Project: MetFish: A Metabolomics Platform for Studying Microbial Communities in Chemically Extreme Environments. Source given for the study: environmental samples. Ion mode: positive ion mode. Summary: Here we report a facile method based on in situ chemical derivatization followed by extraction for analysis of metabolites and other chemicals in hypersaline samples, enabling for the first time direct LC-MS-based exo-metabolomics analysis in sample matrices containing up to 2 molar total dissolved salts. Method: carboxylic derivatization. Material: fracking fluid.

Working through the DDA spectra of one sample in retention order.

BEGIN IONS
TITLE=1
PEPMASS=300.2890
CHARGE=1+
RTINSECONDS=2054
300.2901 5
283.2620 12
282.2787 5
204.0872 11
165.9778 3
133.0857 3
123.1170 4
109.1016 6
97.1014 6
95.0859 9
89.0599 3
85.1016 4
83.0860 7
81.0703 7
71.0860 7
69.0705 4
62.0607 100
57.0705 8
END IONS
Neutral formula C18H37NO2 ([M+H]+); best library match Palmitoylethanolamide, SMILES CCCCCCCCCCCCCCCC(=O)NCCO. In shorthand, NAE 16:0. Branching and double-bond position are not determined by this spectrum. Compound class: Carboximidic acids and derivatives.
Fragment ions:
57.0705 C4H9+
62.0607 C2H8NO+
69.0705 C5H9+
71.0860 C5H11+
81.0703 C6H9+
83.0860 C6H11+
85.1016 C6H13+
95.0859 C7H11+
97.1014 C7H13+
109.1016 C8H13+
123.1170 C9H15+
282.2787 C18H36NO+ loss of H2O
283.2620 C18H35O2+ loss of NH3
300.2901 C18H38NO2+ (precursor)

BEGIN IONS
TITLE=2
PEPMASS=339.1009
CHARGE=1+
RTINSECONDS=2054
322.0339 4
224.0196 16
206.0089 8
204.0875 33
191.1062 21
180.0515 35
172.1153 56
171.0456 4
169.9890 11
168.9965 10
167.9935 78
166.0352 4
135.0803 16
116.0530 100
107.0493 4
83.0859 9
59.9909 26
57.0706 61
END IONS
Ion C16H23N2S3+, likely [M+H]+ of C16H22N2S3; structure open. Class: Benzothiazoles.
Fragment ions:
57.0706 C4H9+
59.9909 CH2NS+
83.0859 C6H11+
116.0530 C5H10NS+
167.9935 C7H6NS2+
172.1153 C9H18NS+
204.0875 C9H18NS2+
206.0089 C10H8NS2+
Candidates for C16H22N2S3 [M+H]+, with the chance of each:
CC(C)CN(CC(C)C)C(=S)Sc1nc2ccccc2s1 0.16
CCCCN(CCCC)C(=S)Sc1nc2ccccc2s1 (in silico) 0.04
not listed 0.80

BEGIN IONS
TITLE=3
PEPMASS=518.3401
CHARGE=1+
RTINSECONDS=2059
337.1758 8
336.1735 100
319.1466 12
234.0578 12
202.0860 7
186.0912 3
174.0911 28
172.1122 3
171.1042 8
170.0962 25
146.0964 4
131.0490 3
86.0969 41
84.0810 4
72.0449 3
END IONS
Ion C29H48N3O3S+, likely [M+H]+ of C29H47N3O3S; structure open. Class: Naphthalenes.
Fragment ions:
84.0810 C5H10N+
86.0969 C5H12N+
170.0962 C12H12N+
174.0911 C11H12NO+
202.0860 C12H12NO2+
234.0578 C12H12NO2S+
319.1466 C17H23N2O2S+
336.1735 C17H26N3O2S+
Candidates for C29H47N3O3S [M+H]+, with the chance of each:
CCCCCCCCCCCC(=O)NCCCCCNS(=O)(=O)c1cccc2c(N(C)C)cccc12 (in silico) 0.22
not listed 0.78
